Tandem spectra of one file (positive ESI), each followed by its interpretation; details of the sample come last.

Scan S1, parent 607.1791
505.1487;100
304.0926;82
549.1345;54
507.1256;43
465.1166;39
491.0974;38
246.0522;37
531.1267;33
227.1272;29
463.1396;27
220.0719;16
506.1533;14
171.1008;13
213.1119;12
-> The ion is C32H31O12+. Class: Naphthopyrans. Confidence 0.98. Retention time: 532 s.
Assigned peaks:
m/z 171.1008 C9H15O3+
m/z 213.1119 C11H17O4+
m/z 220.0719 C12H12O4+•
m/z 227.1272 C12H19O4+
m/z 246.0522 C13H10O5+•
m/z 304.0926 C16H16O6+•
m/z 463.1396 C26H23O8+
m/z 465.1166 C25H21O9+
m/z 491.0974 C26H19O10+
m/z 505.1487 C28H25O9+
m/z 531.1267 C29H23O10+ (loss of C3H8O2)

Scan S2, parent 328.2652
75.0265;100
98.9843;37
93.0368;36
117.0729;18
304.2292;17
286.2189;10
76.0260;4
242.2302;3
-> Unassigned. Retention time: 535 s.

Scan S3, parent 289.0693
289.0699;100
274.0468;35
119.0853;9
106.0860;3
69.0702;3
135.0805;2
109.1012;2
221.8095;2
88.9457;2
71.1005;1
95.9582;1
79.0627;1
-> Likely formula C15H12O6 ([M+H]+, ion C15H13O6+). Class: Benzopyrans. Confidence 0.96. Retention time: 541 s.
Assigned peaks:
m/z 274.0468 C14H10O6+•
m/z 289.0699 C15H13O6+ (precursor)

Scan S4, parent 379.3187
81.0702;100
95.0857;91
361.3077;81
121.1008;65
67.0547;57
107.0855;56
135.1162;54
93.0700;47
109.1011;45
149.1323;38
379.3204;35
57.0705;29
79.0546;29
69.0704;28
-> The ion is C24H43O3+. Confidence 0.98. Retention time: 541 s.
Assigned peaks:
m/z 57.0705 C4H9+
m/z 67.0547 C5H7+
m/z 69.0704 C5H9+
m/z 79.0546 C6H7+
m/z 81.0702 C6H9+
m/z 93.0700 C7H9+
m/z 95.0857 C7H11+
m/z 107.0855 C8H11+
m/z 109.1011 C8H13+
m/z 121.1008 C9H13+
m/z 135.1162 C10H15+
m/z 149.1323 C11H17+
m/z 379.3204 C24H43O3+ (precursor)

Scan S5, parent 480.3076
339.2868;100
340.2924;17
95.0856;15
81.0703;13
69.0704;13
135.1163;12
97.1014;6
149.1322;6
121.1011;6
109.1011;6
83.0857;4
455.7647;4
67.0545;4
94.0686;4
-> [M+H]+ of LPE 18:1, C23H46NO7P (rule-based lipid annotation). Double-bond position and branching are not determined. Retention time: 557 s.
Assigned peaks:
m/z 69.0704 C5H9+
m/z 81.0703 C6H9+
m/z 83.0857 C6H11+
m/z 95.0856 C7H11+
m/z 97.1014 C7H13+
m/z 109.1011 C8H13+
m/z 121.1011 C9H13+
m/z 135.1163 C10H15+
m/z 149.1322 C11H17+

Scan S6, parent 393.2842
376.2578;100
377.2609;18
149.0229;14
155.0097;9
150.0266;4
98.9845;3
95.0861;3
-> Ion formula probably C21H37N4O3+. Confidence 0.64. Retention time: 559 s.
Ranked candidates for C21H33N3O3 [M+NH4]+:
CC(C)(C)C(=O)Nc1cc(NC(=O)C(C)(C)C)cc(NC(=O)C(C)(C)C)c1, p=25%
not listed, p=75%
Assigned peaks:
m/z 149.0229 C8H5O3+
m/z 376.2578 C21H34N3O3+ (loss of NH3)

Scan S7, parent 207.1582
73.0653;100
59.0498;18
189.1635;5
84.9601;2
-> Likely formula C10H22O4 ([M+H]+, ion C10H23O4+). Confidence 0.99. Retention time: 561 s.
Ranked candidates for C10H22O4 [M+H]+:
COCC(C)OCC(C)OCC(C)O, p=44%
2-[2-(2-methoxypropoxy)propoxy]propan-1-ol, COC(C)COC(C)COC(C)CO, p=4%
not listed, p=52%
Assigned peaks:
m/z 59.0498 C3H7O+
m/z 73.0653 C4H9O+

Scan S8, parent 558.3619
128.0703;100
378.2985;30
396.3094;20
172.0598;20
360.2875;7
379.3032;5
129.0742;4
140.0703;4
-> Likely formula C29H51NO9 ([M+H]+, ion C29H52NO9+). Class: Fatty Acyls. Confidence 0.99. Retention time: 561 s.
Ranked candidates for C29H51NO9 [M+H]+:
Epicoccamide, CC(CCCCCCCCCCCCCCOC1OC(CO)C(O)C(O)C1O)C(O)=C1C(=O)C(C)N(C)C1=O, p=30%
not listed, p=70%
Assigned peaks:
m/z 128.0703 C6H10NO2+
m/z 172.0598 C7H10NO4+
m/z 378.2985 C23H40NO3+
m/z 396.3094 C23H42NO4+

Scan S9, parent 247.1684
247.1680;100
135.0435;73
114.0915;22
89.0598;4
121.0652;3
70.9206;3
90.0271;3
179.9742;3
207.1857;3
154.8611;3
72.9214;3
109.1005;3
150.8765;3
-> The ion is C16H23O2+. Confidence 0.95. Retention time: 562 s.
Assigned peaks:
m/z 109.1005 C8H13+
m/z 121.0652 C8H9O+
m/z 135.0435 C8H7O2+
m/z 247.1680 C16H23O2+ (precursor)

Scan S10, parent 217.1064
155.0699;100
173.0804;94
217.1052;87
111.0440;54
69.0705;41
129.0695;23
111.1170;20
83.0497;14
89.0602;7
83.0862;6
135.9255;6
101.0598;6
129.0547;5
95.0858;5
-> Not annotated. Retention time: 564 s.

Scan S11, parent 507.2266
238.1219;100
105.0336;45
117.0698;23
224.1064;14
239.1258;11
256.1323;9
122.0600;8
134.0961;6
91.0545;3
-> Asperphenamate, C32H30N2O4, [M+H]+, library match (level 2). SMILES O=C(NC(COC(=O)C(Cc1ccccc1)NC(=O)c1ccccc1)Cc1ccccc1)c1ccccc1 Regioisomers cannot be ruled out by MS2. Class: Carboxylic acids and derivatives. Retention time: 575 s.
Assigned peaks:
m/z 105.0336 C7H5O+ benzoyl
m/z 117.0698 C9H9+
m/z 122.0600 C7H8NO+
m/z 134.0961 C9H12N+
m/z 224.1064 C15H14NO+
m/z 238.1219 C16H16NO+
m/z 256.1323 C16H18NO2+

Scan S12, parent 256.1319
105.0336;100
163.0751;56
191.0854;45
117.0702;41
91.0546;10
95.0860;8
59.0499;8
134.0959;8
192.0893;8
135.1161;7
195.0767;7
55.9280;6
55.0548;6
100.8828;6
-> The ion is C16H18NO2+. Class: Benzene and substituted derivatives. Confidence 1.00. Retention time: 580 s.
Assigned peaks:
m/z 55.0548 C4H7+
m/z 59.0499 C3H7O+
m/z 91.0546 C7H7+
m/z 95.0860 C7H11+
m/z 105.0336 C7H5O+
m/z 117.0702 C9H9+
m/z 134.0959 C9H12N+
m/z 135.1161 C10H15+
m/z 163.0751 C10H11O2+ (loss of C6H7N)
m/z 191.0854 C15H11+ (loss of CH7NO2)

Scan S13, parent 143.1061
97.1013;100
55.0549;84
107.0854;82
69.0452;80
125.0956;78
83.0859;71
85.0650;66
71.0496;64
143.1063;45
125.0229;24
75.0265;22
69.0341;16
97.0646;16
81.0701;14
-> Likely formula C8H14O2 ([M+H]+, ion C8H15O2+). Confidence 0.95. Retention time: 583 s.
Ranked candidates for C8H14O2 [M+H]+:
CCCC1CCCC(=O)O1, p=14%
Cyclohexyl acetate, CC(=O)OC1CCCCC1, p=7%
hex-2-enyl acetate, CCCC=CCOC(C)=O, p=3%
not listed, p=76%
Assigned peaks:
m/z 55.0549 C4H7+ (loss of C4H8O2)
m/z 69.0341 C4H5O+ (loss of C4H10O)
m/z 71.0496 C4H7O+ (loss of C4H8O)
m/z 81.0701 C6H9+ (loss of C2H6O2)
m/z 83.0859 C6H11+ (loss of C2H4O2)
m/z 85.0650 C5H9O+ (loss of C3H6O)
m/z 97.0646 C6H9O+ (loss of C2H6O)
m/z 97.1013 C7H13+ (loss of CH2O2)
m/z 107.0854 C8H11+ (loss of 2 H2O)
m/z 125.0956 C8H13O+ (loss of H2O)
m/z 143.1063 C8H15O2+ (precursor)

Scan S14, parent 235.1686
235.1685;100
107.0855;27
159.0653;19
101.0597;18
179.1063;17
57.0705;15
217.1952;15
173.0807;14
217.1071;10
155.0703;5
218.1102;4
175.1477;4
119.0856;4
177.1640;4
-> Likely formula C15H22O2 ([M+H]+, ion C15H23O2+). Class: Benzene and substituted derivatives. Confidence 0.95. Retention time: 590 s.
Ranked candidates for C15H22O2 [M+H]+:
3,5-Ditert-butyl-4-hydroxybenzaldehyde, CC(C)(C)c1cc(C=O)cc(C(C)(C)C)c1O, p=30%
3,5-Di-tert-butylsalicylaldehyde, CC(C)(C)c1cc(C=O)c(O)c(C(C)(C)C)c1, p=7%
not listed, p=63%
Assigned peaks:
m/z 57.0705 C4H9+
m/z 101.0597 C5H9O2+
m/z 107.0855 C8H11+
m/z 119.0856 C9H11+
m/z 175.1477 C13H19+ (loss of C2H4O2)
m/z 177.1640 C13H21+ (loss of C2H2O2)
m/z 179.1063 C11H15O2+ (loss of C4H8)
m/z 235.1685 C15H23O2+ (precursor)

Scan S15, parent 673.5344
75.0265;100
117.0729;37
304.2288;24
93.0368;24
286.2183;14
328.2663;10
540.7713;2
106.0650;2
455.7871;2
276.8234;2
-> Not annotated. Retention time: 592 s.

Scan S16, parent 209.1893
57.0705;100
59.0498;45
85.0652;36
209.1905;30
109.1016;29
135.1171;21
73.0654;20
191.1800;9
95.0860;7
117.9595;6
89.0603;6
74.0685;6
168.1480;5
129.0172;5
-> The ion is C14H25O+. Confidence 1.00. Retention time: 594 s.
Assigned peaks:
m/z 57.0705 C4H9+
m/z 59.0498 C3H7O+
m/z 73.0654 C4H9O+
m/z 85.0652 C5H9O+
m/z 95.0860 C7H11+
m/z 109.1016 C8H13+
m/z 135.1171 C10H15+ (loss of C4H10O)
m/z 191.1800 C14H23+ (loss of H2O)
m/z 209.1905 C14H25O+ (precursor)

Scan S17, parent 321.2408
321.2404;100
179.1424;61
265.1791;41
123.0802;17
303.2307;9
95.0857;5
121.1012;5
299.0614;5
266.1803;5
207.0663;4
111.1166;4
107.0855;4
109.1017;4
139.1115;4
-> The ion is C20H33O3+. Confidence 1.00. Retention time: 596 s.
Assigned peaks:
m/z 95.0857 C7H11+
m/z 107.0855 C8H11+
m/z 109.1017 C8H13+
m/z 111.1166 C8H15+
m/z 121.1012 C9H13+
m/z 123.0802 C8H11O+
m/z 139.1115 C9H15O+
m/z 179.1424 C12H19O+
m/z 265.1791 C16H25O3+ (loss of C4H8)
m/z 303.2307 C20H31O2+ (loss of H2O)
m/z 321.2404 C20H33O3+ (precursor)

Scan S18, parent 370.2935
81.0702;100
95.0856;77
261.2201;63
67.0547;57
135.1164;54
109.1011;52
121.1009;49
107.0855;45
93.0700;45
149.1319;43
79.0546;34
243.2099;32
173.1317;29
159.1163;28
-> Level 3: C21H36O4 | [M+NH4]+ | MG 18:3 or isomer. Compound class: monoacylglycerol. Retention time: 604 s.
Assigned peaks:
m/z 79.0546 C6H7+
m/z 81.0702 C6H9+
m/z 93.0700 C7H9+
m/z 95.0856 C7H11+
m/z 107.0855 C8H11+
m/z 109.1011 C8H13+
m/z 121.1009 C9H13+
m/z 135.1164 C10H15+
m/z 149.1319 C11H17+
m/z 159.1163 C12H15+
m/z 173.1317 C13H17+
m/z 243.2099 C18H27+
m/z 261.2201 C18H29O+

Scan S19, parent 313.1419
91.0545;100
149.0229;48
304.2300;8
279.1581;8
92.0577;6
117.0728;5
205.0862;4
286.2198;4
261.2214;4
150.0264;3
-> Benzyl butyl phthalate, CCCCOC(=O)c1ccccc1C(=O)OCc1ccccc1 or a close isomer (C19H20O4, [M+H]+). Confidence 0.96. Retention time: 606 s.
Ranked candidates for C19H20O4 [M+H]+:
Benzyl butyl phthalate, CCCCOC(=O)c1ccccc1C(=O)OCc1ccccc1, p=47%
not listed, p=53%
Assigned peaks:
m/z 91.0545 C7H7+
m/z 149.0229 C8H5O3+
m/z 205.0862 C12H13O3+

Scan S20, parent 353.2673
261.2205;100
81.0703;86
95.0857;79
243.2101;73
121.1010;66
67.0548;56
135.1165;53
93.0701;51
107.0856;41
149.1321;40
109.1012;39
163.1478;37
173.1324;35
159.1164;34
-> Lipid MG 18:3 (C21H36O4, [M+H]+); chains and positions are not fixed. Confidence 0.93. Retention time: 612 s.
Assigned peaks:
m/z 67.0548 C5H7+
m/z 81.0703 C6H9+
m/z 93.0701 C7H9+
m/z 95.0857 C7H11+
m/z 107.0856 C8H11+
m/z 109.1012 C8H13+
m/z 121.1010 C9H13+
m/z 135.1165 C10H15+
m/z 149.1321 C11H17+
m/z 159.1164 C12H15+
m/z 163.1478 C12H19+
m/z 173.1324 C13H17+
m/z 243.2101 C18H27+
m/z 261.2205 C18H29O+ (loss of C3H8O3)

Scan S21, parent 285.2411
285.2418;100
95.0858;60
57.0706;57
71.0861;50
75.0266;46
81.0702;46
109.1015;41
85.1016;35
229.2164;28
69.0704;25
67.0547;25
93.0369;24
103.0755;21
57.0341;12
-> The ion is C17H33O3+. Class: Glycerolipids. Confidence 1.00. Retention time: 618 s.
Assigned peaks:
m/z 57.0341 C3H5O+
m/z 57.0706 C4H9+
m/z 67.0547 C5H7+
m/z 69.0704 C5H9+
m/z 71.0861 C5H11+
m/z 81.0702 C6H9+
m/z 85.1016 C6H13+
m/z 95.0858 C7H11+
m/z 103.0755 C5H11O2+
m/z 109.1015 C8H13+
m/z 229.2164 C14H29O2+ (loss of C3H4O)
m/z 285.2418 C17H33O3+ (precursor)

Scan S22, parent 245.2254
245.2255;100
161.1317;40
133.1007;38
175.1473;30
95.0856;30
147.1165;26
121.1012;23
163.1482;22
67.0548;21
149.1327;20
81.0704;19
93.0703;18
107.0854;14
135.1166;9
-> The ion is C18H29+. Confidence 1.00. Retention time: 630 s.
Assigned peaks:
m/z 67.0548 C5H7+
m/z 81.0704 C6H9+
m/z 93.0703 C7H9+
m/z 95.0856 C7H11+
m/z 107.0854 C8H11+
m/z 121.1012 C9H13+
m/z 133.1007 C10H13+
m/z 135.1166 C10H15+
m/z 147.1165 C11H15+ (loss of C7H14)
m/z 149.1327 C11H17+ (loss of C7H12)
m/z 161.1317 C12H17+ (loss of C6H12)
m/z 163.1482 C12H19+ (loss of C6H10)
m/z 175.1473 C13H19+ (loss of C5H10)
m/z 245.2255 C18H29+ (precursor)

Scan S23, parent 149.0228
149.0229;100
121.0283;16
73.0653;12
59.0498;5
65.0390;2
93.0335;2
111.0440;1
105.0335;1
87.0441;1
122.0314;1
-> The ion is C8H5O3+. Confidence 1.00. Retention time: 631 s.
Assigned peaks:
m/z 65.0390 C5H5+ (loss of C3O3)
m/z 93.0335 C6H5O+ (loss of C2O2)
m/z 105.0335 C7H5O+ (loss of CO2)
m/z 121.0283 C7H5O2+ (loss of CO)
m/z 149.0229 C8H5O3+ (precursor)

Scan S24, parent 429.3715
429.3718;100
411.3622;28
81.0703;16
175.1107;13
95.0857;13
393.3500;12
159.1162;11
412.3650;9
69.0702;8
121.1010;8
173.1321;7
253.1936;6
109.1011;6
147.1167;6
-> Likely formula C29H48O2 ([M+H]+, ion C29H49O2+). Class: Steroids and steroid derivatives. Confidence 0.94. Retention time: 637 s.
Ranked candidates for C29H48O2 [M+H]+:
CCC(CCC(C)C1CCC2C3C(=O)C=C4CC(O)CCC4(C)C3CCC12C)C(C)C, p=46%
Stigmastane-3,6-dione, CCC(CCC(C)C1CCC2C3CC(=O)C4CC(=O)CCC4(C)C3CCC12C)C(C)C, p=8%
CCC(CCC(C)C1CCC2C3C(C=O)=C4CC(O)CCC4(C)C3CCC12C)C(C)C, p=4%
CCC(CCC(C)C1CCC2C3C(=O)C(=O)C4CCCCC4(C)C3CCC12C)C(C)C, p=3%
not listed, p=39%
Assigned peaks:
m/z 69.0702 C5H9+
m/z 81.0703 C6H9+
m/z 95.0857 C7H11+
m/z 109.1011 C8H13+
m/z 121.1010 C9H13+
m/z 147.1167 C11H15+
m/z 159.1162 C12H15+
m/z 173.1321 C13H17+
m/z 175.1107 C12H15O+
m/z 393.3500 C29H45+ (loss of 2 H2O)
m/z 411.3622 C29H47O+ (loss of H2O)
m/z 429.3718 C29H49O2+ (precursor)

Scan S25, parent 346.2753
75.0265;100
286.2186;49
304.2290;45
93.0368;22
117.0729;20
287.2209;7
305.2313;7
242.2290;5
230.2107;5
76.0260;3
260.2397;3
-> Unknown. Retention time: 639 s.

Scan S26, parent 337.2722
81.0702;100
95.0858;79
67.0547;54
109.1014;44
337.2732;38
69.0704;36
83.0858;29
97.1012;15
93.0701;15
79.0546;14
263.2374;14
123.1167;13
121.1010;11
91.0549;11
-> The ion is C21H37O3+. Confidence 1.00. Retention time: 640 s.
Assigned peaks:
m/z 67.0547 C5H7+
m/z 69.0704 C5H9+
m/z 79.0546 C6H7+
m/z 81.0702 C6H9+
m/z 83.0858 C6H11+
m/z 91.0549 C7H7+
m/z 93.0701 C7H9+
m/z 95.0858 C7H11+
m/z 97.1012 C7H13+
m/z 109.1014 C8H13+
m/z 121.1010 C9H13+
m/z 123.1167 C9H15+
m/z 263.2374 C18H31O+ (loss of C3H6O2)
m/z 337.2732 C21H37O3+ (precursor)

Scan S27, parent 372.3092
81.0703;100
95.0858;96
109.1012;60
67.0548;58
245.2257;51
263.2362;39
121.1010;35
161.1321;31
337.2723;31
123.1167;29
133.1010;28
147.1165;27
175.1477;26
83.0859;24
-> MG 18:2, C21H38O4, [M+NH4]+ (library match). Retention time: 640 s.
Assigned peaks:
m/z 81.0703 C6H9+
m/z 83.0859 C6H11+
m/z 95.0858 C7H11+
m/z 109.1012 C8H13+
m/z 121.1010 C9H13+
m/z 123.1167 C9H15+
m/z 133.1010 C10H13+
m/z 147.1165 C11H15+
m/z 161.1321 C12H17+
m/z 175.1477 C13H19+
m/z 245.2257 C18H29+
m/z 263.2362 C18H31O+
m/z 337.2723 C21H37O3+ (loss of H2O + NH3)

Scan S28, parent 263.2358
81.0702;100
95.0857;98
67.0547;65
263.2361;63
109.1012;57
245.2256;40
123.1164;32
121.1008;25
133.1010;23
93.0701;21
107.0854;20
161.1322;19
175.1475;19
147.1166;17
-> The ion is C18H31O+. Class: Fatty Acyls. Confidence 1.00. Retention time: 647 s.
Assigned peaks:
m/z 67.0547 C5H7+
m/z 81.0702 C6H9+
m/z 93.0701 C7H9+
m/z 95.0857 C7H11+
m/z 107.0854 C8H11+
m/z 109.1012 C8H13+
m/z 121.1008 C9H13+
m/z 123.1164 C9H15+
m/z 133.1010 C10H13+
m/z 147.1166 C11H15+
m/z 161.1322 C12H17+
m/z 175.1475 C13H19+ (loss of C5H12O)
m/z 245.2256 C18H29+ (loss of H2O)
m/z 263.2361 C18H31O+ (precursor)

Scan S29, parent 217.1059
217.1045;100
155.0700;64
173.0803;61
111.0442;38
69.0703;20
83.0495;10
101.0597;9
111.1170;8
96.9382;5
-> No annotation. Retention time: 649 s.

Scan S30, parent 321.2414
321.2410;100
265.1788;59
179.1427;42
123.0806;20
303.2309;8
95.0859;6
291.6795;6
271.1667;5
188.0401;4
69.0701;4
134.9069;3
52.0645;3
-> The ion is C20H33O3+. Confidence 1.00. Retention time: 667 s.
Assigned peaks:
m/z 69.0701 C5H9+
m/z 95.0859 C7H11+
m/z 123.0806 C8H11O+
m/z 179.1427 C12H19O+
m/z 265.1788 C16H25O3+ (loss of C4H8)
m/z 303.2309 C20H31O2+ (loss of H2O)
m/z 321.2410 C20H33O3+ (precursor)

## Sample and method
Listed for the study as a whole: Bacteria, Fungi
MS platform: Q Exactive Plus
Study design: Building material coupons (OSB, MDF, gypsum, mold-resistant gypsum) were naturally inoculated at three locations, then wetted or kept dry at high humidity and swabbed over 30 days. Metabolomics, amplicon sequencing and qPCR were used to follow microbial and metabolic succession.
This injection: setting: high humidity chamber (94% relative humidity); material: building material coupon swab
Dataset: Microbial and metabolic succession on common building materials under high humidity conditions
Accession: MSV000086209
